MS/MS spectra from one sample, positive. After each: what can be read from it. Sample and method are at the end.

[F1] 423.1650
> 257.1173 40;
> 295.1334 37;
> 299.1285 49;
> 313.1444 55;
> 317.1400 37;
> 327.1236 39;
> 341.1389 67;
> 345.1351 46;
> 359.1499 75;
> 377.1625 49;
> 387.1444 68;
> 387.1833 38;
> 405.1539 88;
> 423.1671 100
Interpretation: Ion C21H27O9+, likely [M+H]+ of C21H26O9; structure open. RT = 5.2 min.
Fragment ions: 257.1173: C16H17O3+; 295.1334: C19H19O3+; 299.1285: C18H19O4+; 313.1444: C19H21O4+; 327.1236: C19H19O5+ (C2H8O4 lost); 341.1389: C20H21O5+ (CH6O4 lost); 359.1499: C20H23O6+ (CH2O2 + H2O lost); 387.1444: C21H23O7+ (2 H2O lost); 405.1539: C21H25O8+ (H2O lost); 423.1671: precursor

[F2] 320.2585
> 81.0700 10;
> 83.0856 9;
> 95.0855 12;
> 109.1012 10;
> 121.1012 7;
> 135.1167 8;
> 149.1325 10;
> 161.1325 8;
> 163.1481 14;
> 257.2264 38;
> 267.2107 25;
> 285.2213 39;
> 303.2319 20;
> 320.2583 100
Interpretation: The ion is C20H34NO2+. RT = 6.8 min.
Fragment ions: 81.0700: C6H9+; 83.0856: C6H11+; 95.0855: C7H11+; 109.1012: C8H13+; 121.1012: C9H13+; 135.1167: C10H15+; 149.1325: C11H17+; 161.1325: C12H17+; 163.1481: C12H19+; 257.2264: C19H29+ (CH5NO2 lost); 267.2107: C20H27+ (2 H2O + NH3 lost); 285.2213: C20H29O+ (H2O + NH3 lost); 303.2319: C20H31O2+ (NH3 lost); 320.2583: precursor

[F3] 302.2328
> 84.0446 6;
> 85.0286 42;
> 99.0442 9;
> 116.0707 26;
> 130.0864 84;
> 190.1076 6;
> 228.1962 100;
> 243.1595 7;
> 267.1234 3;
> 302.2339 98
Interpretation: The ion is C16H32NO4+. RT = 7.0 min.
Fragment ions: 84.0446: C4H6NO+; 85.0286: C4H5O2+; 99.0442: C5H7O2+; 116.0707: C5H10NO2+; 130.0864: C6H12NO2+; 190.1076: C8H16NO4+; 228.1962: C13H26NO2+ (C3H6O2 lost); 243.1595: C13H23O4+ (C3H9N lost); 302.2339: precursor

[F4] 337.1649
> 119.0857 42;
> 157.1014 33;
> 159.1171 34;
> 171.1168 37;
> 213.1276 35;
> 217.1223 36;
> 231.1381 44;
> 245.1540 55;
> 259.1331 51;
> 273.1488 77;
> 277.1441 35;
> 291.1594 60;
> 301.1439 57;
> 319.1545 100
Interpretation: Not annotated. RT = 6.6 min

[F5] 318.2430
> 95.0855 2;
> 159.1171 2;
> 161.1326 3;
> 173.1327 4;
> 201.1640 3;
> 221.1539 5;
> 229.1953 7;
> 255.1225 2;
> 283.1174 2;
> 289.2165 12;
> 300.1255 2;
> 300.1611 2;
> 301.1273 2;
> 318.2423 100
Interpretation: The ion is C20H32NO2+. RT = 5.5 min.
Fragment ions: 95.0855: C7H11+; 159.1171: C12H15+; 161.1326: C12H17+; 173.1327: C13H17+; 201.1640: C15H21+; 221.1539: C14H21O2+ (C6H11N lost); 229.1953: C17H25+ (C3H7NO2 lost); 289.2165: C19H29O2+ (CH3N lost); 318.2423: precursor

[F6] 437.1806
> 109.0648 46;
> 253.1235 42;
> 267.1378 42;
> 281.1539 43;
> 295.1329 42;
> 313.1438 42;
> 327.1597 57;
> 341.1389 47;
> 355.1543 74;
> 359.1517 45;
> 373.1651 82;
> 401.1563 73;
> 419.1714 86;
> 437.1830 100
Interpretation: Ion C22H29O9+, likely [M+H]+ of C22H28O9; structure open. RT = 5.5 min.
Fragment ions: 109.0648: C7H9O+; 253.1235: C17H17O2+; 267.1378: C18H19O2+; 281.1539: C19H21O2+; 295.1329: C19H19O3+; 313.1438: C19H21O4+; 327.1597: C20H23O4+; 341.1389: C20H21O5+ (C2H8O4 lost); 355.1543: C21H23O5+ (CH6O4 lost); 373.1651: C21H25O6+ (CH2O2 + H2O lost); 419.1714: C22H27O8+ (H2O lost); 437.1830: precursor

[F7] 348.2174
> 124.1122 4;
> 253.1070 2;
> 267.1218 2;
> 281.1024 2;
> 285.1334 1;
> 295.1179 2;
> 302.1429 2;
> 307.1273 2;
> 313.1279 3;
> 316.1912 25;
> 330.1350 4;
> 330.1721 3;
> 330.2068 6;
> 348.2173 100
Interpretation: The ion is C20H30NO4+. RT = 5.0 min.
Fragment ions: 124.1122: C8H14N+; 316.1912: C19H26NO3+ (CH4O lost); 330.2068: C20H28NO3+ (H2O lost); 348.2173: precursor

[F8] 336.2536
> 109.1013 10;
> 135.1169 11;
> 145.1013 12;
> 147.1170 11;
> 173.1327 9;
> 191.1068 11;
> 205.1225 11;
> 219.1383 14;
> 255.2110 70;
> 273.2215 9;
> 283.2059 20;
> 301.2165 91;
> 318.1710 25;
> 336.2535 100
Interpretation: The ion is C20H34NO3+. RT = 5.9 min.
Fragment ions: 109.1013: C8H13+; 135.1169: C10H15+; 145.1013: C11H13+; 147.1170: C11H15+; 173.1327: C13H17+; 191.1068: C12H15O2+; 205.1225: C13H17O2+; 219.1383: C14H19O2+; 255.2110: C19H27+ (CH7NO3 lost); 273.2215: C19H29O+ (CH5NO2 lost); 283.2059: C20H27O+ (2 H2O + NH3 lost); 301.2165: C20H29O2+ (H2O + NH3 lost); 336.2535: precursor

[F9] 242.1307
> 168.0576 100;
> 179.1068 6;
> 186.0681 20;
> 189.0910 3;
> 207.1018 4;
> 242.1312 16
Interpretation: threo-Dihydrobupropion, CC(NC(C)(C)C)C(O)c1cccc(Cl)c1 or a close isomer (C13H20ClNO, [M+H]+). RT = 5.5 min.
Fragment ions: 168.0576: C9H11ClN+ (C4H10O lost); 186.0681: C9H13ClNO+ (C4H8 lost); 242.1312: precursor
Structure candidates for C13H20ClNO [M+H]+, most likely first: threo-Dihydrobupropion, CC(NC(C)(C)C)C(O)c1cccc(Cl)c1, p=0.49; 2-(tert-butylamino)-1-(4-chlorophenyl)propan-1-ol, CC(NC(C)(C)C)C(O)c1ccc(Cl)cc1, p=0.05; something else, p=0.46

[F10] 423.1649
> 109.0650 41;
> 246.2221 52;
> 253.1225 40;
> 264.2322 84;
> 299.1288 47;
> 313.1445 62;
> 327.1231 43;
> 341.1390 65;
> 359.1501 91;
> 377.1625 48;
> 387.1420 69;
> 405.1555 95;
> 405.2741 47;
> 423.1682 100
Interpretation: Ion C21H27O9+, likely [M+H]+ of C21H26O9; structure open. RT = 4.8 min.
Fragment ions: 109.0650: C7H9O+; 253.1225: C17H17O2+; 299.1288: C18H19O4+; 313.1445: C19H21O4+; 327.1231: C19H19O5+ (C2H8O4 lost); 341.1390: C20H21O5+ (CH6O4 lost); 359.1501: C20H23O6+ (CH2O2 + H2O lost); 405.1555: C21H25O8+ (H2O lost); 423.1682: precursor

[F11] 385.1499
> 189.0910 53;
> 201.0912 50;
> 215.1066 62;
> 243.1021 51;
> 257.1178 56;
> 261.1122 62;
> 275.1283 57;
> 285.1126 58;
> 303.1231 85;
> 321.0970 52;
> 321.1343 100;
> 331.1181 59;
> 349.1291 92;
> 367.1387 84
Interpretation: Ion C18H25O9+, likely [M+H]+ of C18H24O9; structure open. RT = 4.1 min.
Fragment ions: 189.0910: C12H13O2+; 201.0912: C13H13O2+; 215.1066: C14H15O2+; 243.1021: C15H15O3+; 257.1178: C16H17O3+; 261.1122: C15H17O4+; 275.1283: C16H19O4+; 285.1126: C17H17O4+; 303.1231: C17H19O5+ (CH6O4 lost); 321.0970: C16H17O7+ (C2H8O2 lost); 321.1343: C17H21O6+ (CH2O2 + H2O lost); 331.1181: C18H19O6+ (3 H2O lost); 349.1291: C18H21O7+ (2 H2O lost); 367.1387: C18H23O8+ (H2O lost)

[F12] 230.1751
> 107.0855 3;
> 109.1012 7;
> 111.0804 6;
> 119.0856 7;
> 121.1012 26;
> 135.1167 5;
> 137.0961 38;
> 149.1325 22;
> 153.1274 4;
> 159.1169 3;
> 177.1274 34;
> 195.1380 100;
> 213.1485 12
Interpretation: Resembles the [M+NH4]+ spectrum of 2-((1S)-1-Hydroxypentyl)-4-methoxy-2,3-dihydropyran-6-one (CCCCC(O)C1CC(OC)=CC(=O)O1, m/z 232.1543); the precursor differs by +CH2 -O. Formula C12H20O3, [M+NH4]+. Treat the relationship as a lead only. RT = 6.8 min.
Fragment ions: 107.0855: C8H11+; 109.1012: C8H13+; 111.0804: C7H11O+; 119.0856: C9H11+; 121.1012: C9H13+; 135.1167: C10H15+ (C2H9NO3 lost); 137.0961: C9H13O+ (C3H11NO2 lost); 149.1325: C11H17+ (CH7NO3 lost); 153.1274: C10H17O+ (C2H7NO2 lost); 177.1274: C12H17O+ (2 H2O + NH3 lost); 195.1380: C12H19O2+ (H2O + NH3 lost); 213.1485: C12H21O3+ (NH3 lost)

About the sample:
Source given for the study: environmental samples
Acquired on: Q Exactive
Run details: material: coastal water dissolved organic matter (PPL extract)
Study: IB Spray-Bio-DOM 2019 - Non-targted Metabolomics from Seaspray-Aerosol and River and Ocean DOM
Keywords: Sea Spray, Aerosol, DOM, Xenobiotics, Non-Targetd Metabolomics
